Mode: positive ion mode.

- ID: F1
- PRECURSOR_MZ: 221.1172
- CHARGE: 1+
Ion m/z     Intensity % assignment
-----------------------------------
119.0855    42          C9H11+
123.0804    100         C8H11O+
133.1011    57          C10H13+
135.0804    33          C9H11O+
161.0959    85          C11H13O+
175.1117    49          C12H15O+
179.1066    91          C11H15O2+
203.1065    54          C13H15O2+
204.1382    61
221.1170    94          C13H17O3+ precursor
//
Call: Ion formula C13H17O3+; adduct and structure open. Retention 171 s.

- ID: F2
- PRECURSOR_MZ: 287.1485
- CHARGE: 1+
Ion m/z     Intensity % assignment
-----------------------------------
99.0440     12          C5H7O2+
107.0491    22          C7H7O+
113.0596    100         C6H9O2+
135.0804    15          C9H11O+
163.0752    48
167.0701    83          C9H11O3+
195.1015    41          C11H15O3+
199.1327    30          C11H19O3+
213.1119    45          C11H17O4+
251.1271    11          C14H19O4+
//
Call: Best ion formula, uncertain: C14H23O6+. Retention 171 s.
Candidates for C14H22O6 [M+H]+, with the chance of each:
- C=C(C)C(=O)OCCOCCOCCOC(=O)C(=C)C (0.11)
- not listed (0.89)

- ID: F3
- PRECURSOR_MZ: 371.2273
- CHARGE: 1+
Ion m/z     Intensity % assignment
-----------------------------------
87.0440     4           C4H7O2+
89.0597     100         C4H9O2+
133.0859    57          C6H13O3+
177.1121    15          C8H17O4+
371.2277    7           C16H35O9+ precursor
//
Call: Ion formula C16H35O9+; adduct and structure open. Likely class: Organooxygen compounds. Retention 162 s.

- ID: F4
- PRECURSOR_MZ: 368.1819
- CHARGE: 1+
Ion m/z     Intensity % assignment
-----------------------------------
218.1287    34          C12H16N3O+
236.1392    100         C12H18N3O2+
237.1425    8
//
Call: C17H26N3O6+; most likely C17H25N3O6 as [M+H]+. No structure assigned. Likely class: Pyrimidine nucleosides. Retention 190 s.
Candidates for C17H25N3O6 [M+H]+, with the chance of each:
- CCCCCC(O)c1cnc2ccn(C3OC(CO)C(O)C3O)c(=O)n12 (in silico) (0.15)
- not listed (0.85)

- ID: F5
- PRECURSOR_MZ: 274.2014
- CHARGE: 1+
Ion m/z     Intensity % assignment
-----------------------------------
72.0808     3           C4H10N+
83.0855     5           C6H11+
100.1120    65          C6H14N+
111.0803    3           C7H11O+
118.1226    5           C6H16NO+
184.1331    7           C10H18NO2+
201.1120    59          C10H17O4+
202.1156    4
202.1439    3           C10H20NO3+
274.2013    100         C14H28NO4+ precursor
//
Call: Best ion formula, uncertain: C14H28NO4+. Retention 164 s.

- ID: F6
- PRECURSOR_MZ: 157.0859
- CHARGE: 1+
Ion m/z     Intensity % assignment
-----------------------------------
55.0182     6           C3H3O+
55.0545     41          C4H7+
69.0699     32          C5H9+
83.0855     100         C6H11+
93.0698     9           C7H9+
97.0648     8           C6H9O+
111.0804    18          C7H11O+
125.0025    10
139.0753    12          C8H11O2+
157.0858    6           C8H13O3+ precursor
//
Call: Ion formula C8H13O3+; adduct and structure open. Retention 170 s.

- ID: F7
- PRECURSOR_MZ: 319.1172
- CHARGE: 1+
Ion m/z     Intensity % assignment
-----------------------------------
149.0597    24          C9H9O2+
151.0389    55          C8H7O3+
177.0545    100         C10H9O3+
178.0581    6
213.0911    4           C14H13O2+
241.0856    7           C15H13O3+
265.1433    6
273.1120    16          C16H17O4+
301.1068    11          C17H17O5+
319.1161    45          C17H19O6+ precursor
//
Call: C17H19O6+; most likely C17H18O6 as [M+H]+. No structure assigned. Retention 190 s.
Candidates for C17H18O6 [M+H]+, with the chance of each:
- COc1cc(C(=O)C(CO)c2ccc(O)c(OC)c2)ccc1O (0.41)
- Erone, COc1cc(C(=O)C(CO)Oc2ccccc2OC)ccc1O (0.18)
- COc1ccc(C(=O)C(O)Cc2ccc(O)c(OC)c2)c(O)c1 (0.07)
- COc1ccc(O)c(C(=O)C(CO)c2ccc(OC)c(O)c2)c1 (0.04)
- not listed (0.30)

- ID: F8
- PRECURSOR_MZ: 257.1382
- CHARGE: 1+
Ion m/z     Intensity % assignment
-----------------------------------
99.0440     16          C5H7O2+
111.0804    100         C7H11O+
125.0961    25          C8H13O+
144.0655    13
181.1223    13          C11H17O2+
221.1174    18          C13H17O3+
221.1532    21
235.0757    20
239.1273    14          C13H19O4+
257.1373    16          C13H21O5+ precursor
//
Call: Ion formula C13H21O5+; adduct and structure open. Another ion of the same compound would help confirm this. Retention 168 s.

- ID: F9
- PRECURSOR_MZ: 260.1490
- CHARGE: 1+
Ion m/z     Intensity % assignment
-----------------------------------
72.0808     29
132.0291    18
161.0958    21          C11H13O+
179.1065    43          C11H15O2+
183.1015    64          C10H15O3+
189.0909    18          C12H13O2+
207.1014    100         C12H15O3+
225.1118    61          C12H17O4+
242.1383    21          C12H20NO4+
243.1224    84          C12H19O5+
//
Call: Ion formula C12H22NO5+; adduct and structure open. Retention 181 s.

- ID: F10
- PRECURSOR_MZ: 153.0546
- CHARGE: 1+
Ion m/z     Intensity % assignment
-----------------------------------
93.0335     13          C6H5O+
93.0698     18
95.0491     23          C6H7O+
107.0855    18
111.0440    100         C6H7O2+
111.0803    17
125.0597    95          C7H9O2+
125.0959    10
135.0804    11
153.0546    59          C8H9O3+ precursor
//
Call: Ion formula C8H9O3+; adduct and structure open. Retention 168 s.

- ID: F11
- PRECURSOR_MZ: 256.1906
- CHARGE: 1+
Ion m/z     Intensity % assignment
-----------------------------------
99.0440     6           C5H7O2+
111.0804    12          C7H11O+
125.0960    4           C8H13O+
177.0908    4
193.1222    3           C12H17O2+
221.1172    3
228.1958    4           C13H26NO2+
237.1115    3
238.1799    14          C14H24NO2+
256.1905    100         C14H26NO3+ precursor
//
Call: Ion formula C14H26NO3+; adduct and structure open. Retention 173 s.

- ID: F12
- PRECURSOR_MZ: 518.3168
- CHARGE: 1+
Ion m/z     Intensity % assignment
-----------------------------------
87.0440     58          C4H7O2+
89.0596     94          C4H9O2+
103.0389    100         C4H7O3+
131.0703    14          C6H11O3+
133.0859    81          C6H13O3+
147.0651    14          C6H11O4+
177.1120    32          C8H17O4+
235.1177    11          C10H19O6+
473.2594    37          C20H41O12+
518.3168    41          C22H48NO12+ precursor
//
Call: C22H48NO12+; most likely C22H44O12 as [M+NH4]+. No structure assigned. Likely class: Carboxylic acids and derivatives. Retention 182 s.
Candidates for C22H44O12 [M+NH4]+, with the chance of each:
- CCOC(=O)COCCOCCOCCOCCOCCOCCOCCOCCOCCO (in silico) (0.20)
- COC(=O)CCOCCOCCOCCOCCOCCOCCOCCOCCOCCO (0.03)
- not listed (0.77)

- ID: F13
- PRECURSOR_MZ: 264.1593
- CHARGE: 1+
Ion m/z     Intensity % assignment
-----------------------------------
111.0439    2           C6H7O2+
147.1043    2
188.1432    33          C13H18N+
189.1506    11          C13H19N+•
193.0857    3           C11H13O3+
204.1381    1           C13H18NO+
207.0996    2
236.1279    3           C13H18NO3+
247.1330    2           C15H19O3+
264.1591    100         C15H22NO3+ precursor
//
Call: Ion formula C15H22NO3+; adduct and structure open. Retention 169 s.

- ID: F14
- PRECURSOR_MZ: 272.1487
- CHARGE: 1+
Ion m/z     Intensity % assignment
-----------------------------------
99.0440     15          C5H7O2+
149.0959    14          C10H13O+
159.0803    21          C11H11O+
177.0909    100         C11H13O2+
191.1066    11          C12H15O2+
195.1014    12          C11H15O3+
219.1014    40          C13H15O3+
235.1327    11
237.1119    56          C13H17O4+
255.1221    16          C13H19O5+
//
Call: C13H22NO5+; most likely C13H18O5 as [M+NH4]+. No structure assigned. Retention 175 s.
Candidates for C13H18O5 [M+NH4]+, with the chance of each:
- CC12OCCC3OC(=O)CC4CCCC(O1)C43O2 (0.07)
- O=C(O)CC1CCC2OCC34CCC2(CC3O4)O1 (0.05)
- 4-methyl-5-carboxyethyl-2-furanpentanoic acid, Cc1cc(CCCCC(=O)O)oc1CCC(=O)O (0.04)
- not listed (0.84)

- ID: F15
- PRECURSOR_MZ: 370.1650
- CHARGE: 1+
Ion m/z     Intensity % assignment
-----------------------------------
58.0654     100         C3H8N+
89.0597     10
133.0859    6
299.1275    5           C18H19O4+
370.1635    51          C21H24NO5+ precursor
//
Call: Best ion formula, uncertain: C21H24NO5+. Retention 179 s.

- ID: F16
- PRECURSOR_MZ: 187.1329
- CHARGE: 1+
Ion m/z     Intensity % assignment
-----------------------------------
81.0699     18          C6H9+
95.0855     22          C7H11+
97.0648     65          C6H9O+
123.0804    40          C8H11O+
131.0855    5
141.0909    100         C8H13O2+
142.0946    6
151.0752    7
159.0803    7
169.0866    5
//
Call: Ion formula C10H19O3+; adduct and structure open. Retention 180 s.

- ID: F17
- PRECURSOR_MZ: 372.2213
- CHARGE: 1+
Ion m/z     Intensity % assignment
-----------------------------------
58.0654     56
73.0284     64          C3H5O2+
89.0596     100         C4H9O2+
133.0859    68          C6H13O3+
177.1121    20          C8H17O4+
277.0856    28
309.1100    31
327.1198    18
327.2009    39          C14H31O8+
355.1329    68
//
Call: Ion formula C15H34NO9+; adduct and structure open. Likely class: Carboxylic acids and derivatives. Retention 173 s.

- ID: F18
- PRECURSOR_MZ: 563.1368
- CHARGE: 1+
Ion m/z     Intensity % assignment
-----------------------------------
87.0441     20          C4H7O2+
89.0596     20          C4H9O2+
103.0391    6           C4H7O3+
113.0595    3           C6H9O2+
131.0705    3           C6H11O3+
133.0859    14          C6H13O3+
177.1124    4           C8H17O4+
221.0418    5           C9H10NaO5+
365.0839    25          C15H18NaO9+
563.1343    100         C24H28NaO14+ precursor
//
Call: C24H28NaO14+; most likely C24H28O14 as [M+Na]+. No structure assigned. Likely class: Tannins. Retention 184 s.
Candidates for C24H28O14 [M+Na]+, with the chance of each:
- COc1cc(C(=O)OCC2OC(Oc3c(OC)cc(C(=O)O)cc3OC)C(O)C(O)C2O)cc(OC)c1O (0.50)
- COc1cc(C(=O)OCC2OC(OC(=O)c3cc(OC)c(O)c(OC)c3)C(O)C(O)C2O)cc(OC)c1O (0.11)
- not listed (0.39)

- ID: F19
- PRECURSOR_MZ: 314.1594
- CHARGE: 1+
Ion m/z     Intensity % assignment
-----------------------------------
149.0596    89          C9H9O2+
167.0702    63          C9H11O3+
201.0911    26          C13H13O2+
215.1069    21          C14H15O2+
219.1013    19          C13H15O3+
233.1169    30          C14H17O3+
243.1015    23          C15H15O3+
261.1120    100         C15H17O4+
279.1224    30          C15H19O5+
297.1349    18
//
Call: Ion formula C15H24NO6+; adduct and structure open. Retention 167 s.

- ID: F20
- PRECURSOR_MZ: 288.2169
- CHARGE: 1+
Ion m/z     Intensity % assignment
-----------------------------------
72.0808     5           C4H10N+
100.1120    73          C6H14N+
113.0596    15          C6H9O2+
118.1225    6           C6H16NO+
125.0960    6           C8H13O+
215.1274    66          C11H19O4+
216.1304    5
235.1322    4
253.1427    6
288.2170    100         C15H30NO4+ precursor
//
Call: Ion formula C15H30NO4+; adduct and structure open. Retention 190 s.

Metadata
Source given for the study: built environment
Mass spectrometer: Q Exactive
Preparation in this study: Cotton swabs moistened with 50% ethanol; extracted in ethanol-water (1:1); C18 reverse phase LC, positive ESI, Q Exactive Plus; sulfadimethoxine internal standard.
Extract: 50% ethanol
Method: C18 positive ESI Q Exactive Plus
Material: wood surface swab
Surface location: Male Statue
Setting: teaching building
Project: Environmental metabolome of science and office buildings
Tags: built environment
Accession: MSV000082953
